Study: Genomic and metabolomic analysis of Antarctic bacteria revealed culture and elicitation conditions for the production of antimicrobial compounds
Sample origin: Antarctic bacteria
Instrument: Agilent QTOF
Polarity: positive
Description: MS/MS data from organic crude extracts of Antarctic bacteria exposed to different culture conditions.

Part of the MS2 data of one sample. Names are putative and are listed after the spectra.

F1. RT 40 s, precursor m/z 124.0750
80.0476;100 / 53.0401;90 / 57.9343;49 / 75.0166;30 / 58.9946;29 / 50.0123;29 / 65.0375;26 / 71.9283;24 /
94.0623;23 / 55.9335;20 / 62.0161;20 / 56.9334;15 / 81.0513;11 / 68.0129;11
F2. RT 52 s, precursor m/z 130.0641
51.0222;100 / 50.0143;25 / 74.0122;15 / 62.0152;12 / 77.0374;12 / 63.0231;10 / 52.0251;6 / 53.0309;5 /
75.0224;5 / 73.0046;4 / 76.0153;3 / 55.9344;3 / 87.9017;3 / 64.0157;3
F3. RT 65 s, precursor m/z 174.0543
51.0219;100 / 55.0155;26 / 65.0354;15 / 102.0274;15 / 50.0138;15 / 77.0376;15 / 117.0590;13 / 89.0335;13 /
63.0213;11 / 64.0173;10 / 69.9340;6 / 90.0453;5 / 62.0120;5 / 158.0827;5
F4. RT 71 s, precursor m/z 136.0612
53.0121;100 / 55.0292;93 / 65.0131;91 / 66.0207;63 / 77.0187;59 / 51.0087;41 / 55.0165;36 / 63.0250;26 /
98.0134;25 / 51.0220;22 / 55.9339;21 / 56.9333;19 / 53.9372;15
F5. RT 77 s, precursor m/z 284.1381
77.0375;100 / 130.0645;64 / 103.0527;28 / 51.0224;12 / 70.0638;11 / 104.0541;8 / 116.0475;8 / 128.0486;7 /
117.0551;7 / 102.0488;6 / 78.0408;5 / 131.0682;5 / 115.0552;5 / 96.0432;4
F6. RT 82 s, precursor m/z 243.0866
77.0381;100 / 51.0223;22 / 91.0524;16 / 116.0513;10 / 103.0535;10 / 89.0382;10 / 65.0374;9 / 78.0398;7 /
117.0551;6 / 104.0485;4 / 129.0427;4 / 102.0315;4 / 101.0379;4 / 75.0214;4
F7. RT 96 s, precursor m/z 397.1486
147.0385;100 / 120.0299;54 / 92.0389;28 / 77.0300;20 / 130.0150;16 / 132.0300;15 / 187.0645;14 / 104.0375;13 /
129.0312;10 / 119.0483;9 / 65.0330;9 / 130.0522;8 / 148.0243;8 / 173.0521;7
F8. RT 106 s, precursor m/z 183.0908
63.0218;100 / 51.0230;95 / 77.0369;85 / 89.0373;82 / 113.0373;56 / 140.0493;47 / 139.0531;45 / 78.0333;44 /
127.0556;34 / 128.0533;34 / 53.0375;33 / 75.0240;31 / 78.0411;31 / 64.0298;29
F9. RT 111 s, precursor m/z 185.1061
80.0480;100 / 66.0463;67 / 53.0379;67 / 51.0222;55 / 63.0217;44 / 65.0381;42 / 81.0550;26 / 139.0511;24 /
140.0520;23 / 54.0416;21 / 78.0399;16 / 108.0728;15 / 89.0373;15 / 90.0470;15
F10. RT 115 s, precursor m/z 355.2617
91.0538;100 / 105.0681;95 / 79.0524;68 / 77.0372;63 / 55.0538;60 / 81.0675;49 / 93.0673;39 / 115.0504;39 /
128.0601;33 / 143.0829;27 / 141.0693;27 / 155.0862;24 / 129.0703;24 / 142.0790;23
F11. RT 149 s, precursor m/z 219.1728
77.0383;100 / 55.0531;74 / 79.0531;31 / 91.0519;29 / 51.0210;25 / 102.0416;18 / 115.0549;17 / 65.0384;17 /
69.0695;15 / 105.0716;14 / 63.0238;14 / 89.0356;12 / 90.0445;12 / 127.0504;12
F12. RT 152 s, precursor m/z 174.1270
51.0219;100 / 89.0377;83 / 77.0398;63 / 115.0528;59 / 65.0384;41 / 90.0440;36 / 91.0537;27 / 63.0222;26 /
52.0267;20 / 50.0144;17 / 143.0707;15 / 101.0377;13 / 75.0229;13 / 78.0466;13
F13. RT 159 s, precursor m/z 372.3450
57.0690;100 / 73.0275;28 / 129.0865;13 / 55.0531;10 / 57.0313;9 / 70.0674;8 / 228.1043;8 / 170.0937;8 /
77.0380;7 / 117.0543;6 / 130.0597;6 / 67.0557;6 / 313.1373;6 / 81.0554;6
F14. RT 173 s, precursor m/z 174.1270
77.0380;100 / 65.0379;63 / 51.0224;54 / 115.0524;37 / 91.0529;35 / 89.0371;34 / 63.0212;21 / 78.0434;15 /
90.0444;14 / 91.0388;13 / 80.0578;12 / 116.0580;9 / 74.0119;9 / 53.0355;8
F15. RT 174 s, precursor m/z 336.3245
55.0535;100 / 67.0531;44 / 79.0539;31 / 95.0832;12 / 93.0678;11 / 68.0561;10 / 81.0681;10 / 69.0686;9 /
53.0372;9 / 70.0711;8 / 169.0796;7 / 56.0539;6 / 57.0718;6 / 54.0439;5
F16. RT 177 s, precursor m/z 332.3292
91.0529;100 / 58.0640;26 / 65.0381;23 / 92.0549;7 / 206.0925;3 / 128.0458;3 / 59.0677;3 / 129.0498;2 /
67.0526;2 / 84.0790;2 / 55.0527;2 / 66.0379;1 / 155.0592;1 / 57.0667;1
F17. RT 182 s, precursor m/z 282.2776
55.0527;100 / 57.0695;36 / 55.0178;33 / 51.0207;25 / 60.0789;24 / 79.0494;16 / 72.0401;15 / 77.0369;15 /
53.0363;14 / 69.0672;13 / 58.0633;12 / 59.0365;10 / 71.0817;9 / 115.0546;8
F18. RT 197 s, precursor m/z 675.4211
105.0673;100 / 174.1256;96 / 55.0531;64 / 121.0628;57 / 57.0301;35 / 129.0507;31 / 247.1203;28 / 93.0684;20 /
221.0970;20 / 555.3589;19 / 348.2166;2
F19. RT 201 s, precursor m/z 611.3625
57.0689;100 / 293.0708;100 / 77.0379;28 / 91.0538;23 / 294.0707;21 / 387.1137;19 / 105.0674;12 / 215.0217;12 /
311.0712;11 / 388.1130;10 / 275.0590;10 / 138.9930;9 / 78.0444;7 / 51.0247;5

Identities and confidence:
F1 (124.0750): C7H10NO+; most likely C7H9NO as [M+H]+. No structure assigned.
Chance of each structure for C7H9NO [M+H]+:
- 4-amino-2-methylphenol, Cc1cc(N)ccc1O 0.17
- something else 0.83
Peak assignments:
- m/z 53.0401 C4H5+ (C3H5NO lost)
- m/z 65.0375 C5H5+ (C2H5NO lost)
- m/z 68.0129 C3H2NO+ (C4H8 lost)
- m/z 80.0476 C5H6N+ (C2H4O lost)
F2 (130.0641): Composition C9H8N+; not identified further. Class: Quinolines and derivatives.
Peak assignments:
- m/z 51.0222 C4H3+ (C5H5N lost)
- m/z 63.0231 C5H3+ (C4H5N lost)
- m/z 77.0374 C6H5+ (C3H3N lost)
F3 (174.0543): Composition C10H8NO2+; not identified further. This ion alone may not settle the call.
Peak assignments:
- m/z 51.0219 C4H3+ (C6H5NO2 lost)
- m/z 63.0213 C5H3+ (C5H5NO2 lost)
- m/z 64.0173 C4H2N+ (C6H6O2 lost)
- m/z 77.0376 C6H5+ (C4H3NO2 lost)
F4 (136.0612): Composition C5H6N5+; not identified further.
Peak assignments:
- m/z 53.0121 C2HN2+ (C3H5N3 lost)
- m/z 55.0292 C2H3N2+ (C3H3N3 lost)
- m/z 65.0131 C3HN2+ (C2H5N3 lost)
F5 (284.1381): Formula C16H17N3O2, ion [M+H]+. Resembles cyclo(L-Trp-L-Pro) (O=C1NC(Cc2c[nH]c3ccccc23)C(=O)N2CCCC12) but not peak for peak; possibly an isomer. (Organic acids and derivatives / Carboxylic acids and derivatives).
Peak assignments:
- m/z 51.0224 C4H3+
- m/z 70.0638 C4H8N+
- m/z 77.0375 C6H5+
- m/z 103.0527 C8H7+ (C8H11N3O2 lost)
- m/z 115.0552 C9H7+ (C7H11N3O2 lost)
- m/z 128.0486 C9H6N+ (C7H12N2O2 lost)
- m/z 130.0645 C9H8N+ (C7H10N2O2 lost)
F6 (243.0866): C12H10N4O2, seen as [M+H]+. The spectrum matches lumichrome, Cc1cc2nc3nc(O)nc(O)c3nc2cc1C (MSI level 2). (Organoheterocyclic compounds > Pteridines and derivatives).
Peak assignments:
- m/z 51.0223 C4H3+ (C8H8N4O2 lost)
- m/z 65.0374 C5H5+ (C7H6N4O2 lost)
- m/z 77.0381 C6H5+ phenyl
- m/z 89.0382 C7H5+ (C5H6N4O2 lost)
- m/z 91.0524 C7H7+ (C5H4N4O2 lost)
- m/z 101.0379 C8H5+ (C4H6N4O2 lost)
- m/z 103.0535 C8H7+ (C4H4N4O2 lost)
- m/z 104.0485 C7H6N+ (C5H5N3O2 lost)
- m/z 129.0427 C8H5N2+ (C4H6N2O2 lost)
F7 (397.1486): No annotation.
F8 (183.0908): C12H11N2+; most likely C12H10N2 as [M+H]+. No structure assigned.
Chance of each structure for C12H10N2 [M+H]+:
- 5,10-dihydrophenazine, c1ccc2c(c1)Nc1ccccc1N2 0.07
- 9H-carbazol-3-amine, Nc1ccc2[nH]c3ccccc3c2c1 0.05
- something else 0.88
Peak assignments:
- m/z 51.0230 C4H3+ (C8H8N2 lost)
- m/z 53.0375 C4H5+ (C8H6N2 lost)
- m/z 63.0218 C5H3+ (C7H8N2 lost)
- m/z 77.0369 C6H5+ (C6H6N2 lost)
- m/z 78.0333 C5H4N+ (C7H7N lost)
- m/z 89.0373 C7H5+ (C5H6N2 lost)
- m/z 113.0373 C9H5+ (C3H6N2 lost)
- m/z 139.0531 C11H7+ (CH4N2 lost)
- m/z 140.0493 C10H6N+ (C2H5N lost)
F9 (185.1061): C12H13N2+; most likely C12H12N2 as [M+H]+. No structure assigned.
Peak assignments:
- m/z 51.0222 C4H3+ (C8H10N2 lost)
- m/z 53.0379 C4H5+ (C8H8N2 lost)
- m/z 63.0217 C5H3+ (C7H10N2 lost)
- m/z 65.0381 C5H5+ (C7H8N2 lost)
- m/z 80.0480 C5H6N+ (C7H7N lost)
- m/z 89.0373 C7H5+ (C5H8N2 lost)
F10 (355.2617): Composition C24H35O2+; not identified further. This ion alone may not settle the call.
Peak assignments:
- m/z 55.0538 C4H7+
- m/z 77.0372 C6H5+
- m/z 79.0524 C6H7+
- m/z 91.0538 C7H7+
- m/z 105.0681 C8H9+
- m/z 129.0703 C10H9+
- m/z 141.0693 C11H9+
- m/z 155.0862 C12H11+
F11 (219.1728): Composition C15H23O+; not identified further.
Peak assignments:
- m/z 55.0531 C4H7+ (C11H16O lost)
- m/z 63.0238 C5H3+ (C10H20O lost)
- m/z 65.0384 C5H5+ (C10H18O lost)
- m/z 69.0695 C5H9+ (C10H14O lost)
- m/z 77.0383 C6H5+ (C9H18O lost)
- m/z 79.0531 C6H7+ (C9H16O lost)
- m/z 115.0549 C9H7+ (C6H16O lost)
F12 (174.1270): Composition C12H16N+; not identified further.
Peak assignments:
- m/z 51.0219 C4H3+ (C8H13N lost)
- m/z 63.0222 C5H3+ (C7H13N lost)
- m/z 65.0384 C5H5+ (C7H11N lost)
- m/z 77.0398 C6H5+ (C6H11N lost)
- m/z 89.0377 C7H5+ (C5H11N lost)
- m/z 91.0537 C7H7+ (C5H9N lost)
- m/z 101.0377 C8H5+ (C4H11N lost)
- m/z 115.0528 C9H7+ (C3H9N lost)
F13 (372.3450): Composition C22H46NO3+; not identified further. Class: Fatty Acyls.
Peak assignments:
- m/z 55.0531 C4H7+
- m/z 57.0690 C4H9+
- m/z 67.0557 C5H7+
- m/z 73.0275 C3H5O2+
- m/z 77.0380 C6H5+
- m/z 117.0543 C5H9O3+
F14 (174.1270): Composition C12H16N+; not identified further.
Peak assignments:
- m/z 51.0224 C4H3+ (C8H13N lost)
- m/z 63.0212 C5H3+ (C7H13N lost)
- m/z 65.0379 C5H5+ (C7H11N lost)
- m/z 77.0380 C6H5+ (C6H11N lost)
- m/z 89.0371 C7H5+ (C5H11N lost)
- m/z 91.0529 C7H7+ (C5H9N lost)
- m/z 115.0524 C9H7+ (C3H9N lost)
F15 (336.3245): Composition C22H42NO+; not identified further.
Peak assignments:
- m/z 53.0372 C4H5+
- m/z 55.0535 C4H7+
- m/z 67.0531 C5H7+
- m/z 69.0686 C5H9+
- m/z 79.0539 C6H7+
- m/z 81.0681 C6H9+
F16 (332.3292): Benzyl-dimethyl-tetradecylammonium, CCCCCCCCCCCCCC[N+](C)(C)Cc1ccccc1 or a close isomer (C23H42N, [M]+). Class: Benzene and substituted derivatives.
Chance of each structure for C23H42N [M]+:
- Benzyl-dimethyl-tetradecylammonium, CCCCCCCCCCCCCC[N+](C)(C)Cc1ccccc1 0.93
- something else 0.07
Peak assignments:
- m/z 58.0640 C3H8N+
- m/z 65.0381 C5H5+
- m/z 91.0529 C7H7+
F17 (282.2776): C18H36NO+; most likely C18H35NO as [M+H]+. No structure assigned. Class: Fatty Acyls.
Peak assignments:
- m/z 55.0178 C3H3O+
- m/z 55.0527 C4H7+
- m/z 57.0695 C4H9+
- m/z 60.0789 C3H10N+
- m/z 77.0369 C6H5+
F18 (675.4211): No confident match or formula.
F19 (611.3625): C40H52O3P+; most likely C40H51O3P as [M+H]+. No structure assigned. Class: Benzene and substituted derivatives.
Chance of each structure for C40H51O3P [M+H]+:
- CC(C)(C)c1ccc(OP(=O)(Oc2ccc(C(C)(C)C)cc2C(C)(C)C)c2ccc(-c3ccccc3)cc2)c(C(C)(C)C)c1 0.07
- CC(C)(C)c1ccc(OP(Oc2ccccc2-c2ccccc2)Oc2ccc(C(C)(C)C)cc2C(C)(C)C)c(C(C)(C)C)c1 (in silico) 0.05
- CC(C)(C)c1ccc(OP(Oc2ccc(-c3ccccc3)cc2)Oc2ccc(C(C)(C)C)cc2C(C)(C)C)c(C(C)(C)C)c1 (in silico) 0.03
- something else 0.85
Peak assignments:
- m/z 57.0689 C4H9+
- m/z 77.0379 C6H5+
- m/z 91.0538 C7H7+
- m/z 387.1137 C24H20O3P+
